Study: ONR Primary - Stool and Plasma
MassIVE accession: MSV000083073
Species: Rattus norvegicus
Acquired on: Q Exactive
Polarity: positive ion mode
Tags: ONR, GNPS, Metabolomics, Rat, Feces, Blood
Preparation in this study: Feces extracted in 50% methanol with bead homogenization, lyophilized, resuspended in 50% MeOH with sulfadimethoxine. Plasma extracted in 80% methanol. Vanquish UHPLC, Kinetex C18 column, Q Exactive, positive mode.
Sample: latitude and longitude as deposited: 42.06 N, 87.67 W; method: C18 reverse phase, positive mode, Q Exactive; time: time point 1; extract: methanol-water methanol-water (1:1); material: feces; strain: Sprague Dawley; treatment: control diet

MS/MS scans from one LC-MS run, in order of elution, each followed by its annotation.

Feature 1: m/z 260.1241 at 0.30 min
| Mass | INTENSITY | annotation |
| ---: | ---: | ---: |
| 260.124 | 1000 | C10H18N3O5+ (precursor) |
| 84.081 | 275 | C5H10N+ |
| 146.092 | 274 | C5H12N3O2+ |
| 242.114 | 173 | C10H16N3O4+ (H2O lost) |
| 200.103 | 137 | C8H14N3O3+ (C2H4O2 lost) |
| 70.066 | 97 | C4H8N+ |
| 213.123 | 70 |  |
| 144.077 | 65 | C5H10N3O2+ |
| 130.086 | 61 | C6H12NO2+ |
| 206.966 | 56 |  |
| 129.102 | 52 | C6H13N2O+ |
| 86.097 | 50 | C5H12N+ |
| 86.061 | 49 | C4H8NO+ |
| 147.113 | 46 | C6H15N2O2+ |
| 87.045 | 44 | C4H7O2+ |
| 116.071 | 44 | C5H10NO2+ |
| 114.055 | 34 | C5H8NO2+ |
| 72.081 | 31 | C4H10N+ |
| 188.956 | 31 |  |
| 214.120 | 30 |  |
| 84.045 | 26 | C4H6NO+ |
| 199.094 | 26 |  |
Assignment: The ion is C10H18N3O5+.

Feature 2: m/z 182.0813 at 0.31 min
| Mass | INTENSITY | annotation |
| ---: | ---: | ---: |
| 136.076 | 1000 | C8H10NO+ (CH2O2 lost) |
| 123.044 | 389 | C7H7O2+ (C2H5NO lost) |
| 165.055 | 374 | C9H9O3+ (NH3 lost) |
| 119.049 | 247 | C8H7O+ (CH5NO2 lost) |
| 147.044 | 197 | C9H7O2+ (H2O + NH3 lost) |
| 96.045 | 191 |  |
| 182.081 | 172 | C9H12NO3+ (precursor) |
| 154.035 | 155 |  |
| 87.045 | 144 |  |
| 131.019 | 102 |  |
| 162.994 | 101 |  |
| 134.999 | 88 |  |
| 91.055 | 74 | C7H7+ (C2H5NO3 lost) |
| 153.009 | 71 |  |
| 177.024 | 45 |  |
| 172.045 | 44 |  |
| 149.029 | 41 |  |
| 84.081 | 39 |  |
| 109.076 | 38 |  |
| 137.080 | 35 |  |
| 95.050 | 33 | C6H7O+ (C3H5NO2 lost) |
| 86.097 | 33 |  |
Assignment: [M+H]+ of C9H11NO3. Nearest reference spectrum Tyrosine, NC(Cc1ccc(O)cc1)C(=O)O; the fit is partial, so an isomer is as likely.

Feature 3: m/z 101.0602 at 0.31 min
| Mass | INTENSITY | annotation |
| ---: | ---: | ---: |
| 55.055 | 1000 | C4H7+ (CH2O2 lost) |
| 56.050 | 682 |  |
| 101.060 | 327 | C5H9O2+ (precursor) |
| 59.050 | 316 | C3H7O+ (C2H2O lost) |
| 84.045 | 187 |  |
| 83.050 | 166 | C5H7O+ (H2O lost) |
| 72.081 | 81 |  |
| 77.009 | 76 |  |
| 56.966 | 59 |  |
| 58.999 | 59 |  |
| 82.014 | 54 |  |
| 57.034 | 37 |  |
| 57.054 | 36 |  |
Assignment: Likely formula C5H8O2 ([M+H]+, ion C5H9O2+).
Structure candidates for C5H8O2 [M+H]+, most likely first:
- 5-valerolactone, O=C1CCCCO1 0.49
- 4-pentenoic acid, C=CCCC(=O)O 0.05
- Gamma-Valerolactone, CC1CCC(=O)O1 0.05
- Glutaraldehyde, O=CCCCC=O 0.03
- none of these 0.38

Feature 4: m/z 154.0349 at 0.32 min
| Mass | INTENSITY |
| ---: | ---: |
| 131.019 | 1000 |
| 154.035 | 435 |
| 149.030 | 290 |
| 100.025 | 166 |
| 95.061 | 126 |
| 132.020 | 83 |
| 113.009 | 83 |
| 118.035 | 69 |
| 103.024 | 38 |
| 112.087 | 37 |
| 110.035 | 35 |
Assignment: No annotation.

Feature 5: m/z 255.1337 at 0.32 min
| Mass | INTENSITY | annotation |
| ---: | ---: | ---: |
| 84.081 | 1000 | C5H10N+ |
| 255.133 | 782 | C12H19N2O4+ (precursor) |
| 126.055 | 414 | C6H8NO2+ |
| 130.086 | 323 | C6H12NO2+ |
| 110.072 | 177 |  |
| 122.071 | 94 |  |
| 70.066 | 94 | C4H8N+ |
| 156.077 | 91 |  |
| 210.110 | 84 |  |
| 139.050 | 80 | C6H7N2O2+ |
| 237.122 | 60 |  |
| 86.097 | 57 | C5H12N+ |
| 72.081 | 45 | C4H10N+ |
| 192.099 | 43 |  |
| 165.102 | 43 | C9H13N2O+ (C3H6O3 lost) |
| 108.045 | 42 | C6H6NO+ |
| 124.039 | 39 |  |
| 81.045 | 39 |  |
| 123.055 | 34 |  |
| 170.990 | 33 |  |
| 236.104 | 31 |  |
| 116.071 | 30 |  |
Assignment: Likely formula C12H18N2O4 ([M+H]+, ion C12H19N2O4+). Likely class: Carboxylic acids and derivatives.
Structure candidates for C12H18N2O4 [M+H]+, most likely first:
- Pyridosine, Cc1cc(=O)c(O)cn1CCCCC(N)C(=O)O 0.08
- Furosine, NC(CCCCNCC(=O)c1ccco1)C(=O)O 0.06
- none of these 0.86

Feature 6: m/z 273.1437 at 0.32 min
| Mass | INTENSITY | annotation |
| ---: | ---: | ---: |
| 84.081 | 1000 | C5H10N+ |
| 130.086 | 612 | C6H12NO2+ |
| 273.146 | 354 | C12H21N2O5+ (precursor) |
| 70.066 | 194 | C4H8N+ |
| 128.071 | 108 | C6H10NO2+ |
| 122.072 | 96 |  |
| 89.042 | 89 |  |
| 116.071 | 79 | C5H10NO2+ |
| 158.093 | 79 |  |
| 210.112 | 70 |  |
| 175.119 | 60 |  |
| 256.130 | 56 |  |
| 72.081 | 51 | C4H10N+ |
| 226.119 | 44 |  |
| 255.135 | 43 | C12H19N2O4+ (H2O lost) |
| 201.123 | 40 | C9H17N2O3+ (C3H4O2 lost) |
| 86.097 | 34 |  |
| 123.075 | 33 |  |
Assignment: The ion is C12H21N2O5+. Likely class: Carboxylic acids and derivatives.

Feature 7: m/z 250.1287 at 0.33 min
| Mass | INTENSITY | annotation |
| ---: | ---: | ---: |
| 232.118 | 1000 | C10H18NO5+ (H2O lost) |
| 250.130 | 255 | C10H20NO6+ (precursor) |
| 84.081 | 237 | C5H10N+ |
| 214.107 | 225 | C10H16NO4+ (2 H2O lost) |
| 196.097 | 223 | C10H14NO3+ (3 H2O lost) |
| 101.060 | 179 | C5H9O2+ |
| 100.076 | 151 | C5H10NO+ |
| 72.081 | 132 | C4H10N+ |
| 130.086 | 112 | C6H12NO2+ |
| 186.113 | 107 | C9H16NO3+ (CH2O2 + H2O lost) |
| 70.066 | 95 | C4H8N+ |
| 112.076 | 72 | C6H10NO+ |
| 178.086 | 66 | C10H12NO2+ (H8O4 lost) |
| 142.086 | 63 | C7H12NO2+ |
| 132.065 | 62 | C5H10NO3+ |
| 136.076 | 62 | C8H10NO+ |
| 118.086 | 60 | C5H12NO2+ |
| 97.029 | 58 | C5H5O2+ |
| 150.091 | 58 | C9H12NO+ |
| 55.055 | 51 | C4H7+ |
| 122.071 | 47 |  |
| 74.061 | 45 | C3H8NO+ |
Assignment: Likely formula C10H19NO6 ([M+H]+, ion C10H20NO6+).
Structure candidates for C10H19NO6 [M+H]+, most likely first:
- CC(C)C(NCC1(O)OCC(O)C1O)C(=O)O (in silico) 0.12
- CC(C)C(NCC(=O)C(O)C(O)CO)C(=O)O 0.08
- none of these 0.80

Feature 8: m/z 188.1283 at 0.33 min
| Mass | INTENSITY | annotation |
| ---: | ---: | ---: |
| 188.128 | 1000 | C9H18NO3+ (precursor) |
| 128.071 | 586 | C6H10NO2+ (C3H8O lost) |
| 72.081 | 464 | C4H10N+ |
| 100.076 | 403 | C5H10NO+ (C4H8O2 lost) |
| 170.118 | 391 | C9H16NO2+ (H2O lost) |
| 142.086 | 313 | C7H12NO2+ (C2H6O lost) |
| 101.060 | 290 | C5H9O2+ (C4H9NO lost) |
| 88.076 | 255 | C4H10NO+ |
| 70.066 | 239 | C4H8N+ |
| 84.081 | 224 | C5H10N+ |
| 171.149 | 210 |  |
| 126.092 | 137 | C7H12NO+ (C2H6O2 lost) |
| 55.055 | 126 | C4H7+ |
| 142.123 | 115 | C8H16NO+ (CH2O2 lost) |
| 152.107 | 111 | C9H14NO+ (2 H2O lost) |
| 116.071 | 109 | C5H10NO2+ (C4H8O lost) |
| 114.092 | 86 | C6H12NO+ (C3H6O2 lost) |
| 82.066 | 85 | C5H8N+ |
| 130.086 | 76 | C6H12NO2+ (C3H6O lost) |
| 83.050 | 72 | C5H7O+ |
| 106.004 | 62 |  |
| 124.076 | 59 | C7H10NO+ (C2H8O2 lost) |
Assignment: The ion is C9H18NO3+.

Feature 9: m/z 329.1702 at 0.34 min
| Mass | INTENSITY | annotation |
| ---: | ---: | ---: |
| 329.172 | 1000 | C15H25N2O6+ (precursor) |
| 84.081 | 367 | C5H10N+ |
| 101.060 | 239 | C5H9O2+ |
| 70.066 | 197 | C4H8N+ |
| 151.087 | 177 | C8H11N2O+ |
| 184.046 | 142 |  |
| 229.118 | 127 | C10H17N2O4+ |
| 239.139 | 121 | C12H19N2O3+ (C3H6O3 lost) |
| 130.086 | 120 | C6H12NO2+ |
| 55.055 | 118 | C4H7+ |
| 186.062 | 105 |  |
| 256.991 | 99 |  |
| 162.061 | 84 |  |
| 242.050 | 80 |  |
| 116.071 | 79 | C5H10NO2+ |
| 72.081 | 78 | C4H10N+ |
| 193.098 | 73 | C10H13N2O2+ |
| 83.050 | 71 | C5H7O+ |
| 144.051 | 70 |  |
| 204.071 | 64 |  |
| 110.071 | 56 |  |
| 219.035 | 53 |  |
Assignment: Formula only (level 4): C15H24N2O6, [M+H]+.

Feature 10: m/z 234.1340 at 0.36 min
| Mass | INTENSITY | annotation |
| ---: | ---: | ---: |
| 234.134 | 1000 | C10H20NO5+ (precursor) |
| 86.097 | 829 | C5H12N+ |
| 84.081 | 617 | C5H10N+ |
| 138.091 | 571 | C8H12NO+ (C2H8O4 lost) |
| 216.123 | 378 | C10H18NO4+ (H2O lost) |
| 198.112 | 324 | C10H16NO3+ (2 H2O lost) |
| 101.060 | 247 | C5H9O2+ |
| 70.066 | 233 | C4H8N+ |
| 190.108 | 207 | C8H16NO4+ (C2H4O lost) |
| 72.081 | 176 | C4H10N+ |
| 130.087 | 161 | C6H12NO2+ |
| 116.071 | 149 | C5H10NO2+ |
| 134.036 | 136 | C8H6O2+• |
| 98.061 | 131 | C5H8NO+ |
| 188.128 | 128 | C9H18NO3+ (CH2O2 lost) |
| 87.100 | 116 |  |
| 162.103 | 113 |  |
| 84.045 | 100 | C4H6NO+ |
| 95.061 | 99 |  |
| 216.089 | 97 |  |
| 100.076 | 92 | C5H10NO+ |
| 102.056 | 89 | C4H8NO2+ |
Assignment: Likely formula C10H19NO5 ([M+H]+, ion C10H20NO5+).

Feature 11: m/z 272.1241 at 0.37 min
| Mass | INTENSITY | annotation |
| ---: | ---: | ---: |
| 272.124 | 1000 | C11H18N3O5+ (precursor) |
| 84.081 | 726 | C5H10N+ |
| 122.072 | 716 | C6H8N3+ |
| 130.086 | 420 | C6H12NO2+ |
| 70.066 | 290 | C4H8N+ |
| 254.114 | 242 | C11H16N3O4+ (H2O lost) |
| 212.103 | 229 | C9H14N3O3+ (C2H4O2 lost) |
| 242.114 | 176 | C10H16N3O4+ (CH2O lost) |
| 81.045 | 158 | C4H5N2+ |
| 236.103 | 150 | C11H14N3O3+ (2 H2O lost) |
| 226.119 | 145 | C10H16N3O3+ (CH2O2 lost) |
| 116.071 | 125 | C5H10NO2+ |
| 89.042 | 125 |  |
| 128.071 | 122 | C6H10NO2+ |
| 72.081 | 87 | C4H10N+ |
| 86.097 | 85 | C5H12N+ |
| 110.072 | 76 | C5H8N3+ |
| 123.074 | 74 |  |
| 194.093 | 73 | C9H12N3O2+ (C2H6O3 lost) |
| 171.076 | 73 | C7H11N2O3+ |
| 56.050 | 73 | C3H6N+ |
| 224.104 | 73 | C10H14N3O3+ (CH4O2 lost) |
Assignment: The ion is C11H18N3O5+.

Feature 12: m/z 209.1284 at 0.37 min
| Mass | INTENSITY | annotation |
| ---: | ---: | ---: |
| 101.060 | 1000 | C5H9O2+ |
| 209.128 | 903 | C11H17N2O2+ (precursor) |
| 109.076 | 824 | C6H9N2+ |
| 110.060 | 568 | C6H8NO+ (C5H9NO lost) |
| 55.055 | 470 | C4H7+ |
| 83.050 | 258 | C5H7O+ |
| 84.081 | 129 | C5H10N+ |
| 59.050 | 86 | C3H7O+ |
| 70.066 | 62 | C4H8N+ |
| 114.092 | 51 | C6H12NO+ (C5H5NO lost) |
| 192.101 | 34 |  |
| 81.034 | 31 |  |
Assignment: Best ion formula, uncertain: C11H17N2O2+.

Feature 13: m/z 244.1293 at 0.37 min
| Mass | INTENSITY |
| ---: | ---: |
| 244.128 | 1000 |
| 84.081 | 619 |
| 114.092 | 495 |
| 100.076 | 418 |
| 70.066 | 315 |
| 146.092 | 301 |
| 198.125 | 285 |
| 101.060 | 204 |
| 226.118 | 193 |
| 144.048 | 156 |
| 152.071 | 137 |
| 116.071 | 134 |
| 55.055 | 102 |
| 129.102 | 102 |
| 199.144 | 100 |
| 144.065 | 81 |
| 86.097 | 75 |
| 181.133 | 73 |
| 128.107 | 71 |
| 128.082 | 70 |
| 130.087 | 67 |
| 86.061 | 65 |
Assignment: Not annotated.

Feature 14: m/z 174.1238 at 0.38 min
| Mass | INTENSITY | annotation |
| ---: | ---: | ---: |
| 174.124 | 1000 | C7H16N3O2+ (precursor) |
| 87.045 | 279 | C4H7O2+ (C3H9N3 lost) |
| 71.061 | 203 | C3H7N2+ |
| 104.071 | 166 | C4H10NO2+ (C3H6N2 lost) |
| 57.046 | 157 | C2H5N2+ |
| 70.066 | 85 | C4H8N+ |
| 128.107 | 72 |  |
| 128.071 | 72 | C6H10NO2+ (CH6N2 lost) |
| 143.082 | 67 | C6H11N2O2+ (CH5N lost) |
| 56.966 | 63 |  |
| 84.081 | 60 | C5H10N+ (C2H6N2O2 lost) |
| 86.061 | 53 | C4H8NO+ (C3H8N2O lost) |
| 116.071 | 51 | C5H10NO2+ (C2H6N2 lost) |
| 84.045 | 44 | C4H6NO+ (C3H10N2O lost) |
| 125.071 | 40 | C6H9N2O+ (CH7NO lost) |
| 84.960 | 39 |  |
| 156.102 | 38 |  |
| 157.061 | 37 |  |
| 88.087 | 36 | C3H10N3+ (C4H6O2 lost) |
| 130.050 | 35 |  |
| 146.997 | 35 |  |
| 60.056 | 34 |  |
Assignment: Likely formula C7H15N3O2 ([M+H]+, ion C7H16N3O2+). Likely class: Carboxylic acids and derivatives.
Structure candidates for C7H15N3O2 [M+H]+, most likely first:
- CN=C(NC)NCCCC(=O)O (in silico) 0.21
- none of these 0.79

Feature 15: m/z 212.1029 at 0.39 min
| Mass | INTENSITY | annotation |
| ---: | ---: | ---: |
| 212.104 | 1000 | C9H14N3O3+ (precursor) |
| 166.098 | 462 | C8H12N3O+ (CH2O2 lost) |
| 194.094 | 390 |  |
| 70.066 | 288 | C4H8N+ |
| 125.071 | 268 | C6H9N2O+ (C3H5NO2 lost) |
| 82.066 | 152 | C5H8N+ |
| 84.081 | 142 | C5H10N+ |
| 195.112 | 91 |  |
| 101.060 | 86 | C5H9O2+ |
| 131.019 | 85 |  |
| 116.071 | 80 | C5H10NO2+ (C4H4N2O lost) |
| 184.109 | 74 | C8H14N3O2+ (CO lost) |
| 126.055 | 62 | C6H8NO2+ (C3H6N2O lost) |
| 55.055 | 61 | C4H7+ |
| 110.060 | 54 | C6H8NO+ |
| 112.040 | 53 | C5H6NO2+ |
| 168.065 | 49 | C8H10NO3+ (CH4N2 lost) |
| 87.045 | 48 | C4H7O2+ |
| 152.082 | 47 | C7H10N3O+ (C2H4O2 lost) |
| 176.070 | 36 |  |
| 110.072 | 34 | C5H8N3+ |
| 195.077 | 34 | C9H11N2O3+ (NH3 lost) |
Assignment: The ion is C9H14N3O3+.

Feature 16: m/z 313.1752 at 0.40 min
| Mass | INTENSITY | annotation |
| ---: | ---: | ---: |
| 313.176 | 1000 | C15H25N2O5+ (precursor) |
| 84.081 | 250 | C5H10N+ |
| 70.066 | 153 | C4H8N+ |
| 101.060 | 116 | C5H9O2+ |
| 213.123 | 115 | C10H17N2O3+ |
| 130.086 | 84 | C6H12NO2+ |
| 118.087 | 78 | C5H12NO2+ |
| 116.071 | 55 | C5H10NO2+ |
| 55.055 | 54 | C4H7+ |
| 223.144 | 50 | C12H19N2O2+ (C3H6O3 lost) |
| 83.050 | 40 | C5H7O+ |
| 72.081 | 38 | C4H10N+ |
| 295.130 | 34 |  |
| 177.102 | 34 | C10H13N2O+ |
| 128.071 | 33 | C6H10NO2+ |
| 110.072 | 32 |  |
| 195.112 | 32 |  |
| 86.097 | 31 | C5H12N+ |
| 249.159 | 31 |  |
| 167.034 | 31 | C8H7O4+ |
| 149.107 | 28 | C9H13N2+ |
| 123.092 | 27 | C7H11N2+ |
Assignment: Best ion formula, uncertain: C15H25N2O5+.

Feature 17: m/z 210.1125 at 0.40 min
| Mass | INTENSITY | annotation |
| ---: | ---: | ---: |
| 110.060 | 1000 | C6H8NO+ |
| 210.113 | 886 | C11H16NO3+ (precursor) |
| 101.060 | 742 | C5H9O2+ |
| 55.055 | 387 | C4H7+ |
| 109.076 | 335 |  |
| 83.050 | 202 | C5H7O+ |
| 84.081 | 119 | C5H10N+ |
| 121.065 | 93 | C8H9O+ (C3H7NO2 lost) |
| 59.050 | 74 | C3H7O+ |
| 70.066 | 45 | C4H8N+ |
| 192.101 | 36 |  |
| 168.066 | 33 |  |
| 148.112 | 32 |  |
| 89.042 | 32 |  |
Assignment: The ion is C11H16NO3+.

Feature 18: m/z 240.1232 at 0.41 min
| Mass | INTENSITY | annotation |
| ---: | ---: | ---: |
| 240.122 | 1000 | C12H18NO4+ (precursor) |
| 84.081 | 448 | C5H10N+ |
| 140.034 | 353 | C6H6NO3+ |
| 140.071 | 347 | C7H10NO2+ |
| 101.060 | 297 | C5H9O2+ |
| 167.070 | 280 | C9H11O3+ (C3H7NO lost) |
| 126.092 | 221 | C7H12NO+ |
| 70.066 | 166 | C4H8N+ |
| 55.055 | 164 | C4H7+ |
| 112.076 | 155 | C6H10NO+ |
| 122.060 | 149 | C7H8NO+ |
| 222.112 | 144 | C12H16NO3+ (H2O lost) |
| 130.086 | 135 | C6H12NO2+ |
| 139.087 | 118 |  |
| 175.123 | 114 |  |
| 136.076 | 113 | C8H10NO+ |
| 111.044 | 108 | C6H7O2+ |
| 83.050 | 106 | C5H7O+ |
| 204.102 | 105 | C12H14NO2+ (2 H2O lost) |
| 121.065 | 104 | C8H9O+ |
| 131.019 | 102 |  |
| 177.024 | 96 |  |
Assignment: The ion is C12H18NO4+.
Structure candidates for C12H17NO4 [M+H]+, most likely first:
- O=C(O)C1(NCc2ccc(CO)o2)CCCC1 0.14
- none of these 0.86

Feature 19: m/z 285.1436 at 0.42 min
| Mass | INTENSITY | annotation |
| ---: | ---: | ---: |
| 285.145 | 1000 | C13H21N2O5+ (precursor) |
| 84.081 | 662 | C5H10N+ |
| 70.066 | 466 | C4H8N+ |
| 221.128 | 262 | C12H17N2O2+ (CH2O2 + H2O lost) |
| 267.135 | 225 | C13H19N2O4+ (H2O lost) |
| 86.097 | 182 | C5H12N+ |
| 225.123 | 182 | C11H17N2O3+ (C2H4O2 lost) |
| 116.071 | 176 | C5H10NO2+ |
| 110.072 | 170 |  |
| 101.060 | 166 | C5H9O2+ |
| 130.087 | 135 | C6H12NO2+ |
| 255.134 | 128 | C12H19N2O4+ (CH2O lost) |
| 72.081 | 126 | C4H10N+ |
| 142.086 | 110 | C7H12NO2+ |
| 55.055 | 103 | C4H7+ |
| 239.138 | 102 | C12H19N2O3+ (CH2O2 lost) |
| 185.092 | 97 | C8H13N2O3+ |
| 82.066 | 84 | C5H8N+ |
| 160.097 | 73 | C7H14NO3+ |
| 167.082 | 72 | C8H11N2O2+ |
| 125.071 | 70 | C6H9N2O+ |
| 127.039 | 69 | C6H7O3+ |
Assignment: Likely formula C13H20N2O5 ([M+H]+, ion C13H21N2O5+).

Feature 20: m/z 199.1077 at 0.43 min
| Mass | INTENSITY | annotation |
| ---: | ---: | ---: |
| 199.108 | 1000 | C9H15N2O3+ (precursor) |
| 181.097 | 649 | C9H13N2O2+ (H2O lost) |
| 163.087 | 634 | C9H11N2O+ (2 H2O lost) |
| 139.087 | 288 | C7H11N2O+ (C2H4O2 lost) |
| 84.081 | 265 | C5H10N+ |
| 72.081 | 248 | C4H10N+ |
| 70.066 | 154 | C4H8N+ |
| 151.086 | 146 | C8H11N2O+ (CH4O2 lost) |
| 135.092 | 93 | C8H11N2+ (CH2O2 + H2O lost) |
| 152.071 | 90 | C8H10NO2+ (CH5NO lost) |
| 133.076 | 86 | C8H9N2+ (CH6O3 lost) |
| 153.102 | 79 | C8H13N2O+ (CH2O2 lost) |
| 114.066 | 77 |  |
| 182.093 | 72 |  |
| 121.076 | 71 | C7H9N2+ (C2H6O3 lost) |
| 96.045 | 65 | C5H6NO+ |
| 110.072 | 60 |  |
| 154.088 | 57 | C8H12NO2+ (CH3NO lost) |
| 154.098 | 53 |  |
| 136.076 | 50 | C8H10NO+ (CH5NO2 lost) |
| 86.097 | 45 | C5H12N+ |
| 154.035 | 44 |  |
Assignment: Likely formula C9H14N2O3 ([M+H]+, ion C9H15N2O3+).
Structure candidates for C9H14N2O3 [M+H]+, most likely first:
- 2-Methyl-3-(2',3',4'-trihydroxybutyl)pyrazine, Cc1nccnc1CC(O)C(O)CO 0.23
- none of these 0.77
